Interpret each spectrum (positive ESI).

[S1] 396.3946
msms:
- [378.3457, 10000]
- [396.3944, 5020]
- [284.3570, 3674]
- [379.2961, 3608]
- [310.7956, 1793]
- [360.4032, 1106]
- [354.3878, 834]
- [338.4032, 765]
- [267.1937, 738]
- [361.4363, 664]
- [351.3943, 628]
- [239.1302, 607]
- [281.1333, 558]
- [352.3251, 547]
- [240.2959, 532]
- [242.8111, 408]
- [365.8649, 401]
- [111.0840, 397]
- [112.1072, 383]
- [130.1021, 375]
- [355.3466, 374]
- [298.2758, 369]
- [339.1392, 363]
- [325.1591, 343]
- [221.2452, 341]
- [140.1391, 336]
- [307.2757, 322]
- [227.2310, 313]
No annotation. It comes off at 2264 s.

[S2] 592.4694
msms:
- [104.1069, 10000, "C5H14NO+"]
- [184.0733, 3894, "C5H15NO4P+"]
- [124.9998, 1116, "C2H6O4P+"]
- [592.4701, 699, "C32H67NO6P+ precursor"]
[M+H]+ of LPC O-24:1, C32H66NO6P. It comes off at 2558 s.

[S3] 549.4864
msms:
- [549.4880, 10000, "C35H65O4+ precursor"]
- [95.0854, 2795, "C7H11+"]
- [109.1012, 2007, "C8H13+"]
- [237.2216, 1832, "C16H29O+"]
- [135.1170, 1577, "C10H15+"]
- [121.1013, 1469, "C9H13+"]
- [123.1169, 1464, "C9H15+"]
- [97.1011, 1329, "C7H13+"]
- [239.2372, 1147, "C16H31O+"]
- [137.1327, 875, "C10H17+"]
- [219.2111, 796, "C16H27+"]
- [111.1169, 739, "C8H15+"]
- [149.1327, 710, "C11H17+"]
- [93.0696, 423, "C7H9+"]
- [107.0854, 401, "C8H11+"]
- [163.1485, 318, "C12H19+"]
- [151.1485, 296, "C11H19+"]
- [221.2271, 256, "C16H29+"]
- [153.1278, 235, "C10H17O+"]
- [125.1325, 195, "C9H17+"]
- [377.3977, 135]
- [165.1638, 131, "C12H21+"]
- [111.0805, 127, "C7H11O+"]
- [211.2072, 125]
- [139.1120, 118, "C9H15O+"]
- [177.1639, 114, "C13H21+"]
- [99.0802, 112, "C6H11O+"]
- [265.2534, 111]
Likely formula C35H66O5 ([M+H-H2O]+, ion C35H65O4+). It comes off at 2588 s.

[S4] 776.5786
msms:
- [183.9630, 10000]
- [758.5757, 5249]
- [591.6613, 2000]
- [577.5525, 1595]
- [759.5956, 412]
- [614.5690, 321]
Not annotated. It comes off at 2446 s.

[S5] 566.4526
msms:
- [104.1068, 10000, "C5H14NO+"]
- [566.4542, 6011, "C30H65NO6P+ precursor"]
- [184.0734, 1954, "C5H15NO4P+"]
- [124.9999, 366]
Ion formula C30H65NO6P+; adduct and structure open. Likely class: Glycerophospholipids. It comes off at 2442 s.

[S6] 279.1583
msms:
- [149.0233, 10000, "C8H5O3+"]
- [201.0463, 8698]
- [95.0856, 3050, "C7H11+"]
- [123.1157, 2381]
- [109.1008, 2260, "C8H13+"]
- [121.1012, 1547, "C9H13+"]
- [137.1327, 1545, "C10H17+"]
- [177.1270, 1272, "C12H17O+"]
- [224.9916, 1135]
- [118.9502, 1126]
- [168.1685, 1062]
Likely formula C16H22O4 ([M+H]+, ion C16H23O4+). Likely class: Benzene and substituted derivatives. It comes off at 2324 s.
Chance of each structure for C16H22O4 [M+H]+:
- 0.30 Dibutyl phthalate, CCCCOC(=O)c1ccccc1C(=O)OCCCC
- 0.05 Diisobutyl phthalate, CC(C)COC(=O)c1ccccc1C(=O)OCC(C)C
- 0.65 not listed

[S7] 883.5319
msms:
- [313.2734, 10000, "C19H37O3+"]
- [367.2622, 7856]
- [623.5045, 5864]
- [311.2367, 4971, "C22H31O+"]
- [293.2272, 2812, "C22H29+"]
- [269.2259, 2527, "C20H29+"]
- [385.2760, 1620]
- [641.5123, 1157]
- [184.0726, 1140, "C9H12O4+•"]
- [211.1478, 972, "C16H19+"]
- [283.0212, 880, "C8H12O9P+"]
- [369.0422, 795]
- [623.3074, 778]
- [156.1293, 766]
- [185.1332, 757, "C14H17+"]
- [802.5227, 677]
- [356.0310, 674]
- [640.5392, 670]
- [126.9965, 621]
- [123.9230, 605]
[M+H]+ of PI 38:6, C47H79O13P. It comes off at 2598 s.

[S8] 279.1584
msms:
- [149.0234, 10000, "C8H5O3+"]
- [261.2213, 3375]
- [123.1167, 1991, "C9H15+"]
- [121.1005, 1874, "C9H13+"]
- [137.1351, 1866]
- [109.1007, 1807, "C8H13+"]
- [192.1315, 1435]
- [269.8515, 1418]
- [107.0845, 1364]
- [262.0428, 1240]
- [185.8011, 1235]
Likely formula C16H22O4 ([M+H]+, ion C16H23O4+). Likely class: Benzene and substituted derivatives. It comes off at 2400 s.
Chance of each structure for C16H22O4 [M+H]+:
- 0.30 Dibutyl phthalate, CCCCOC(=O)c1ccccc1C(=O)OCCCC
- 0.03 Octyl hydrogen phthalate, CCCCCCCCOC(=O)c1ccccc1C(=O)O
- 0.03 Diisobutyl phthalate, CC(C)COC(=O)c1ccccc1C(=O)OCC(C)C
- 0.64 not listed

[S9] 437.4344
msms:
- [109.1011, 10000, "C8H13+"]
- [111.1168, 7407, "C8H15+"]
- [123.1168, 7271, "C9H15+"]
- [97.1010, 6689, "C7H13+"]
- [151.1483, 5967, "C11H19+"]
- [137.1326, 5239, "C10H17+"]
- [95.0854, 4553, "C7H11+"]
- [125.1326, 3230, "C9H17+"]
- [165.1637, 2485, "C12H21+"]
- [191.1797, 1974, "C14H23+"]
- [149.1328, 1755, "C11H17+"]
- [127.1116, 1565, "C8H15O+"]
- [193.1954, 1207, "C14H25+"]
- [139.1479, 1034, "C10H19+"]
- [179.1794, 977, "C13H23+"]
- [135.1171, 898, "C10H15+"]
- [381.2909, 813]
- [177.1634, 778, "C13H21+"]
- [233.2263, 705, "C17H29+"]
- [163.1479, 593, "C12H19+"]
- [235.2418, 524, "C17H31+"]
- [128.9543, 523]
- [205.1955, 468, "C15H25+"]
- [419.3912, 405]
- [167.1443, 373]
- [153.1642, 358]
- [141.1277, 331]
- [219.2086, 307]
Likely formula C29H56O2 ([M+H]+, ion C29H57O2+). It comes off at 2406 s.

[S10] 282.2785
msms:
- [282.2794, 10000, "C18H36NO+ precursor"]
- [247.2424, 3459, "C18H31+"]
- [265.2530, 3086, "C18H33O+"]
- [97.1011, 1185, "C7H13+"]
- [135.1170, 1068, "C10H15+"]
- [149.1327, 1008, "C11H17+"]
- [114.0914, 954, "C6H12NO+"]
- [111.1168, 874, "C8H15+"]
- [128.1071, 786, "C7H14NO+"]
- [95.0854, 773, "C7H11+"]
- [109.1012, 712, "C8H13+"]
- [163.1484, 703]
- [121.1013, 698, "C9H13+"]
- [142.1229, 630, "C8H16NO+"]
- [100.0756, 547, "C5H10NO+"]
- [177.1639, 522]
- [156.1385, 487, "C9H18NO+"]
- [111.0805, 469, "C7H11O+"]
- [139.1120, 451, "C9H15O+"]
- [123.1169, 437, "C9H15+"]
- [170.1541, 436, "C10H20NO+"]
- [125.0962, 432, "C8H13O+"]
- [191.1797, 415]
- [184.1699, 369, "C11H22NO+"]
- [153.1277, 337, "C10H17O+"]
- [212.2011, 336, "C13H26NO+"]
- [198.1856, 336, "C12H24NO+"]
- [97.0647, 322, "C6H9O+"]
[M+H]+ of FA 18:1 amide, C18H35NO; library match, given at the level the spectrum supports. It comes off at 2373 s.

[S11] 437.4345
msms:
- [109.1011, 10000, "C8H13+"]
- [111.1168, 7329, "C8H15+"]
- [123.1169, 6968, "C9H15+"]
- [97.1011, 6724, "C7H13+"]
- [151.1483, 6240, "C11H19+"]
- [137.1326, 5400, "C10H17+"]
- [95.0853, 4568, "C7H11+"]
- [125.1326, 2949, "C9H17+"]
- [165.1638, 2225, "C12H21+"]
- [191.1793, 2006, "C14H23+"]
- [127.1119, 1797, "C8H15O+"]
- [149.1325, 1675, "C11H17+"]
- [193.1952, 1356, "C14H25+"]
- [179.1796, 1169, "C13H23+"]
- [163.1486, 793, "C12H19+"]
- [139.1485, 787, "C10H19+"]
- [177.1642, 710, "C13H21+"]
- [235.2430, 646, "C17H31+"]
- [233.2271, 567, "C17H29+"]
- [207.2113, 551, "C15H27+"]
- [121.1012, 518, "C9H13+"]
- [135.1169, 516, "C10H15+"]
- [153.1631, 457, "C11H21+"]
- [205.1951, 422, "C15H25+"]
- [419.3924, 373]
- [141.1275, 327]
Ion formula C29H57O2+; adduct and structure open. It comes off at 2339 s.

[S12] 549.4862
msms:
- [95.0854, 10000, "C7H11+"]
- [549.4879, 8013, "C35H65O4+ precursor"]
- [109.1012, 6592, "C8H13+"]
- [121.1014, 5352, "C9H13+"]
- [97.1011, 5190, "C7H13+"]
- [135.1170, 4788, "C10H15+"]
- [123.1169, 4534, "C9H15+"]
- [237.2220, 3037, "C16H29O+"]
- [111.1169, 2651, "C8H15+"]
- [149.1327, 2408, "C11H17+"]
- [137.1326, 2247, "C10H17+"]
- [93.0697, 1592, "C7H9+"]
- [239.2365, 1583, "C16H31O+"]
- [107.0853, 1483, "C8H11+"]
- [96.0888, 1448]
- [219.2114, 1381, "C16H27+"]
- [136.1207, 1172]
- [238.2239, 1136]
- [110.1044, 1043]
- [151.1481, 1008, "C11H19+"]
- [122.1046, 943]
- [265.2530, 847, "C18H33O+"]
- [98.1044, 765]
- [150.1359, 654]
- [163.1487, 643, "C12H19+"]
- [124.1206, 618]
- [211.2057, 583, "C14H27O+"]
- [240.2414, 553]
Likely formula C35H66O5 ([M+H-H2O]+, ion C35H65O4+). Likely class: Glycerolipids. It comes off at 2554 s.

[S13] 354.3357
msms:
- [284.3313, 10000, "C19H42N+"]
- [103.0753, 4812, "C5H11O2+"]
- [163.1331, 311]
Likely formula C22H43NO2 ([M+H]+, ion C22H44NO2+). It comes off at 2401 s.

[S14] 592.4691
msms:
- [104.1068, 10000, "C5H14NO+"]
- [592.4693, 5928, "C32H67NO6P+ precursor"]
- [184.0734, 2057, "C5H15NO4P+"]
- [124.9998, 371]
[M+H]+ of LPC O-24:1, C32H66NO6P. It comes off at 2429 s.

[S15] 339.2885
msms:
- [339.2896, 10000, "C21H39O3+ precursor"]
- [95.0853, 2050, "C7H11+"]
- [97.1010, 1757, "C7H13+"]
- [121.1012, 1709, "C9H13+"]
- [135.1169, 1639, "C10H15+"]
- [109.1011, 1487, "C8H13+"]
- [149.1327, 919, "C11H17+"]
- [111.1168, 764, "C8H15+"]
- [123.1168, 618, "C9H15+"]
- [107.0854, 598, "C8H11+"]
- [93.0696, 580, "C7H9+"]
- [247.2425, 564, "C18H31+"]
- [163.1484, 535, "C12H19+"]
- [265.2524, 451, "C18H33O+"]
- [153.1281, 340, "C10H17O+"]
- [97.0646, 331, "C6H9O+"]
- [139.1117, 303, "C9H15O+"]
- [111.0806, 289, "C7H11O+"]
- [125.0960, 268, "C8H13O+"]
- [137.1327, 240, "C10H17+"]
- [177.1642, 207, "C13H21+"]
- [165.1642, 192, "C12H21+"]
- [151.1482, 187, "C11H19+"]
- [191.1797, 164, "C14H23+"]
- [181.1582, 145, "C12H21O+"]
- [167.1432, 129, "C11H19O+"]
- [125.1325, 115, "C9H17+"]
- [114.1359, 100]
Ion formula C21H39O3+; adduct and structure open. It comes off at 2609 s.

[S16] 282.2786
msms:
- [282.2797, 10000, "C18H36NO+ precursor"]
- [247.2426, 3430, "C18H31+"]
- [265.2531, 3184, "C18H33O+"]
- [97.1011, 1198, "C7H13+"]
- [135.1171, 1019, "C10H15+"]
- [149.1328, 977, "C11H17+"]
- [114.0915, 934, "C6H12NO+"]
- [111.1169, 926, "C8H15+"]
- [128.1072, 799, "C7H14NO+"]
- [95.0855, 718, "C7H11+"]
- [163.1485, 699]
- [109.1012, 643, "C8H13+"]
- [121.1014, 640, "C9H13+"]
- [142.1230, 603, "C8H16NO+"]
- [100.0756, 531, "C5H10NO+"]
- [177.1640, 506]
- [156.1386, 480, "C9H18NO+"]
- [111.0805, 430, "C7H11O+"]
- [139.1120, 430, "C9H15O+"]
- [123.1170, 426, "C9H15+"]
- [125.0963, 407, "C8H13O+"]
- [170.1543, 403, "C10H20NO+"]
- [191.1798, 393]
- [184.1700, 368, "C11H22NO+"]
- [198.1856, 340, "C12H24NO+"]
- [226.2170, 327, "C14H28NO+"]
- [97.0647, 323, "C6H9O+"]
- [137.1328, 316, "C10H17+"]
C18H35NO, seen as [M+H]+: FA 18:1 amide. Double-bond position and branching are not determined. Compound class: fatty acid amide. It comes off at 2561 s.

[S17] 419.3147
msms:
- [149.0234, 10000, "C8H5O3+"]
- [149.0601, 759, "C9H9O2+"]
- [109.1012, 322]
- [360.8384, 313]
Likely formula C26H42O4 ([M+H]+, ion C26H43O4+). Likely class: Benzene and substituted derivatives. It comes off at 2514 s.
Chance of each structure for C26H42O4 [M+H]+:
- 0.13 2-(16-methylheptadecoxycarbonyl)benzoic acid, CC(C)CCCCCCCCCCCCCCCOC(=O)c1ccccc1C(=O)O
- 0.08 Diisononyl phthalate, CC(C)CCCCCCOC(=O)c1ccccc1C(=O)OCCCCCCC(C)C
- 0.07 2-octadecoxycarbonylbenzoic acid, CCCCCCCCCCCCCCCCCCOC(=O)c1ccccc1C(=O)O
- 0.04 2-octadecan-2-yloxycarbonylbenzoic acid, CCCCCCCCCCCCCCCCC(C)OC(=O)c1ccccc1C(=O)O
- 0.04 2-(16-methylheptadecan-2-yloxycarbonyl)benzoic acid, CC(C)CCCCCCCCCCCCCC(C)OC(=O)c1ccccc1C(=O)O
- 0.64 not listed

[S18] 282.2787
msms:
- [282.2794, 10000, "C18H36NO+ precursor"]
- [247.2424, 3572, "C18H31+"]
- [265.2530, 3127, "C18H33O+"]
- [97.1011, 1252, "C7H13+"]
- [135.1170, 1034, "C10H15+"]
- [114.0914, 984, "C6H12NO+"]
- [149.1327, 977, "C11H17+"]
- [111.1168, 861, "C8H15+"]
- [128.1071, 818, "C7H14NO+"]
- [95.0854, 737, "C7H11+"]
- [163.1484, 719]
- [121.1013, 675, "C9H13+"]
- [109.1012, 644, "C8H13+"]
- [142.1229, 614, "C8H16NO+"]
- [100.0756, 551, "C5H10NO+"]
- [177.1640, 484]
- [156.1385, 475, "C9H18NO+"]
- [123.1169, 447, "C9H15+"]
- [125.0962, 434, "C8H13O+"]
- [170.1542, 422, "C10H20NO+"]
- [111.0805, 414, "C7H11O+"]
- [139.1120, 411, "C9H15O+"]
- [191.1797, 372]
- [198.1855, 341, "C12H24NO+"]
- [184.1699, 340, "C11H22NO+"]
- [226.2171, 340, "C14H28NO+"]
- [153.1277, 340, "C10H17O+"]
- [212.2012, 318, "C13H26NO+"]
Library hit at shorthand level: FA 18:1 amide | C18H35NO | [M+H]+. Class: fatty acid amide. It comes off at 2431 s.

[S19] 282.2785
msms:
- [282.2796, 10000, "C18H36NO+ precursor"]
- [247.2426, 3555, "C18H31+"]
- [265.2531, 3193, "C18H33O+"]
- [97.1011, 1195, "C7H13+"]
- [135.1171, 1104, "C10H15+"]
- [149.1328, 1019, "C11H17+"]
- [114.0914, 952, "C6H12NO+"]
- [111.1169, 927, "C8H15+"]
- [128.1071, 803, "C7H14NO+"]
- [163.1485, 731]
- [95.0854, 701, "C7H11+"]
- [121.1013, 660, "C9H13+"]
- [109.1012, 604, "C8H13+"]
- [142.1230, 560, "C8H16NO+"]
- [156.1386, 504, "C9H18NO+"]
- [177.1640, 482]
- [100.0756, 482, "C5H10NO+"]
- [125.0963, 447, "C8H13O+"]
- [123.1170, 440, "C9H15+"]
- [139.1121, 431, "C9H15O+"]
- [191.1798, 428]
- [111.0805, 426, "C7H11O+"]
- [184.1699, 426, "C11H22NO+"]
- [170.1543, 389, "C10H20NO+"]
- [153.1278, 361, "C10H17O+"]
- [198.1857, 347, "C12H24NO+"]
- [226.2171, 330, "C14H28NO+"]
- [212.2013, 327, "C13H26NO+"]
Lipid FA 18:1 amide (C18H35NO, [M+H]+), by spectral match. It comes off at 2239 s.

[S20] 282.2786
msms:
- [282.2795, 10000, "C18H36NO+ precursor"]
- [247.2425, 3450, "C18H31+"]
- [265.2530, 3071, "C18H33O+"]
- [97.1011, 1135, "C7H13+"]
- [135.1170, 1029, "C10H15+"]
- [149.1327, 945, "C11H17+"]
- [114.0914, 909, "C6H12NO+"]
- [111.1169, 875, "C8H15+"]
- [128.1072, 807, "C7H14NO+"]
- [95.0854, 739, "C7H11+"]
- [163.1484, 707]
- [109.1012, 665, "C8H13+"]
- [121.1013, 664, "C9H13+"]
- [142.1229, 607, "C8H16NO+"]
- [100.0756, 483, "C5H10NO+"]
- [156.1386, 480, "C9H18NO+"]
- [125.0963, 475, "C8H13O+"]
- [177.1640, 474]
- [139.1120, 466, "C9H15O+"]
- [123.1170, 453, "C9H15+"]
- [170.1541, 431, "C10H20NO+"]
- [111.0805, 415, "C7H11O+"]
- [191.1797, 412]
- [184.1700, 384, "C11H22NO+"]
- [153.1278, 362, "C10H17O+"]
- [198.1856, 349, "C12H24NO+"]
- [226.2169, 339, "C14H28NO+"]
- [97.0647, 317, "C6H9O+"]
Lipid FA 18:1 amide (C18H35NO, [M+H]+), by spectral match. Belongs to fatty acid amide. It comes off at 2304 s.

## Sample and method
Organism or sample type: Homo sapiens
Acquired on: LTQ Orbitrap Velos
Study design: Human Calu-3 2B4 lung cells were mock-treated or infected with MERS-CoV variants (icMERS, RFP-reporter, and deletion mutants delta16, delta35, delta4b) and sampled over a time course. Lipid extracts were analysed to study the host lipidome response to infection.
Sample: method: lipidomics, positive mode; treatment: mock infection; time: 0 hours; material: Calu-3 2B4 cells
Dataset: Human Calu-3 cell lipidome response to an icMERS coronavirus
